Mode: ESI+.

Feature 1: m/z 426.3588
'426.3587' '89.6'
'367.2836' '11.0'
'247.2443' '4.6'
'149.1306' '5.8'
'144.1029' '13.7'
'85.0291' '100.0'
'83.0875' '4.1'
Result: C25H47NO4, seen as [M+H]+: CAR 18:1. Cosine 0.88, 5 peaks. RT = 7.0 min.
Peak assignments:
m/z 85.0291 C4H5O2+
m/z 144.1029 C7H14NO2+
m/z 367.2836 C22H39O4+ (C3H9N lost)
m/z 426.3587 C25H48NO4+ (precursor)

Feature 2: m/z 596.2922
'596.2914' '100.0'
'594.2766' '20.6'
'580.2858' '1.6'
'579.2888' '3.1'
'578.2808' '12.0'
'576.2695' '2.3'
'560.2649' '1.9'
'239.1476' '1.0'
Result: Formula C31H39ClFN7O2 ([M+H]+), rings plus double bonds: 15. No structure assigned. RT = 5.2 min.
Peak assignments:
m/z 578.2808 C31H38ClFN7O+ (H2O lost)
m/z 579.2888 C31H39ClFN7O+•
m/z 596.2914 C31H40ClFN7O2+ (precursor)

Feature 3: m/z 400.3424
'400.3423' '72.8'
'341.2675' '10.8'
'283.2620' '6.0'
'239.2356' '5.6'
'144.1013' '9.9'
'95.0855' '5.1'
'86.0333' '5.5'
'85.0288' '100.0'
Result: The ion is C23H46NO4+. (p = 1.00). RT = 6.9 min.
Peak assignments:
m/z 85.0288 C4H5O2+
m/z 95.0855 C7H11+
m/z 144.1013 C7H14NO2+
m/z 400.3423 C23H46NO4+ (precursor)

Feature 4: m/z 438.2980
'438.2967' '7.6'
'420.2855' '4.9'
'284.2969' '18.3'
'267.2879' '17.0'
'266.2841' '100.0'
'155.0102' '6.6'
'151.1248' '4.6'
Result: C21H45NO6P+; most likely C21H44NO6P as [M+H]+. No structure assigned. (p = 0.97). RT = 6.7 min.
Peak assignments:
m/z 155.0102 C3H8O5P+
m/z 266.2841 C18H36N+
m/z 438.2967 C21H45NO6P+ (precursor)

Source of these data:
Source: Acinonyx jubatus
Acquired on: maXis
Health: healthy
Material: feces
Method: C18 positive ESI maXis
Time: DAY 74
Study: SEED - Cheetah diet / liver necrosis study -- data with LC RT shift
